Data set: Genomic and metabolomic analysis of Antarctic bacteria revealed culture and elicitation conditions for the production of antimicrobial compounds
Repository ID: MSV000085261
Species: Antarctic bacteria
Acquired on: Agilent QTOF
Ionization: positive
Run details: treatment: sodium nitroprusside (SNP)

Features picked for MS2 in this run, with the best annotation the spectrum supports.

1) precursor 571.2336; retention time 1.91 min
Minor, up to 5%: 369.1395 [C14H25O11+] / 400.1508 / 471.1792 [C20H32NaO11+] / 472.1855 / 528.2170. Intermediate, 5 to 20%: 109.0233 / 127.0351 [C4H8NaO3+] / 153.0418 / 177.0497 / 196.0667 / 210.0835 / 214.0733 / 227.0755 [C7H15O8+] / 296.1157 / 297.1164 / 300.1111 / 367.1253 [C14H23O11+] / 367.1422 / 382.1500 / 383.1473 / 386.1383 / 399.1608 / 467.1932 [C23H31O10+] / 470.1880 / 486.1876 / 571.2351 [C25H40NaO13+ precursor]. Dominant, over 20%: 195.0624 [C8H12NaO4+] / 209.0739 / 213.0696 [C17H9+] / 281.0976 / 282.0980 / 295.1122 / 299.1062 / 313.1210 / 381.1488 [C17H26NaO8+] / 385.1436 [C16H26NaO9+].
Result: C25H40NaO13+; most likely C25H40O13 as [M+Na]+. No structure assigned. Class: Carboxylic acids and derivatives. Estimated probability 0.94.
Chance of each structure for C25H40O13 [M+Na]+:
COC(=O)CC(C)OC(=O)CC(C)OC(=O)CC(C)OC(=O)CC(C)OC(=O)CC(C)OC(=O)CC(C)O (in silico) (18%)
CCC(O)C(=O)OC(CC)C(=O)OC(CC)C(=O)OC(CC)C(=O)OC(CC)C(=O)OC(CC)C(=O)OC (4%)
none of these (78%)

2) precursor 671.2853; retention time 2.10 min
Intermediate, 5 to 20%: 109.0297 / 213.0506 [C11H10NaO3+] / 213.0708 / 282.0983 / 283.1049 / 295.1111 / 310.1269 / 381.1485 [C17H26NaO8+] / 386.1436 / 386.1635 / 387.1440 [C19H24NaO7+] / 387.1643 / 396.1627 / 399.1704 / 400.1531 / 471.1824 / 472.1951 / 482.1989 / 499.2163 / 558.2178 / 567.2360 / 568.2347 / 569.2379 / 585.2635. Dominant, over 20%: 195.0625 [C8H12NaO4+] / 223.0942 / 281.0976 / 299.1127 [C14H19O7+] / 309.1311 / 367.1382 / 368.1327 / 385.1431 [C16H26NaO9+] / 395.1691 / 481.2030 / 557.2181 / 671.2851 [C30H48NaO15+ precursor].
Result: C30H48NaO15+; most likely C30H48O15 as [M+Na]+. No structure assigned. Estimated probability 0.93.

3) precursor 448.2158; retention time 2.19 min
Minor, up to 5%: 311.2517 / 414.1785. Intermediate, 5 to 20%: 87.0403 / 156.0728 / 157.0858 [C8H13O3+] / 174.0981 / 259.1149 [C12H19O6+] / 260.1125 [C11H18NO6+] / 279.1949 [C17H27O3+] / 433.1955 / 434.2121. Dominant, over 20%: 69.0336 [C4H5O+] / 155.0726 / 173.0825 / 241.1049 [C12H17O5+] / 327.1356 / 345.1636 / 431.1919 [C20H31O10+ loss of NH3] / 432.1927 / 448.2139 [C20H34NO10+ precursor].
Result: The ion is C20H34NO10+. Class: Carboxylic acids and derivatives. Estimated probability 0.96.

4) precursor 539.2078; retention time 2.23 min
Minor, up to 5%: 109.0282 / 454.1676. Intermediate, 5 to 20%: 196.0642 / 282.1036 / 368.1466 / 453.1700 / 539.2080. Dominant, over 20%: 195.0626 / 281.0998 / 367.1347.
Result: The ion is C24H36NaO12+. Estimated probability 1.00.

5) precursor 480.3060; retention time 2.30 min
Minor, up to 5%: 58.0735 / 71.0473 [C4H7O+]. Intermediate, 5 to 20%: 62.0634 / 67.0516 / 70.0748 / 84.0858 / 85.0994 [C6H13+] / 88.0734 / 93.0711 [C7H9+] / 96.0868 / 97.1028 / 98.1048 / 98.9820 / 107.0823 / 108.0867 / 109.1002 [C8H13+] / 111.1161 [C8H15+] / 112.0694 / 119.0802 / 122.1048 / 144.1488 / 149.1284 / 163.1485 [C12H19+] / 308.2954 [C20H38NO+] / 340.3093 / 341.2827 / 431.8110. Dominant, over 20%: 55.0544 [C4H7+] / 57.0338 [C3H5O+] / 57.0707 [C4H9+] / 69.0708 [C5H9+] / 81.0695 [C6H9+] / 83.0852 [C6H11+] / 95.0856 [C7H11+] / 121.1000 [C9H13+] / 339.2848 [C21H39O3+].
Result: lysophosphatidylethanolamine; LPE 18:1; C23H46NO7P; [M+H]+.

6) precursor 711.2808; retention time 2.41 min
Minor, up to 5%: 196.0635 / 233.0706 / 263.0829 / 282.1060 / 299.0990 / 435.1588 / 455.1830 / 456.1777 / 540.2114 / 541.2130. Intermediate, 5 to 20%: 195.0616 [C8H12NaO4+] / 368.1377 / 454.1758 / 625.2437 / 626.2418. Dominant, over 20%: 281.0999 / 367.1369 / 453.1746 / 539.2080 / 711.2841 [C32H48NaO16+ precursor].
Result: The ion is C32H48NaO16+. Estimated probability 0.99.
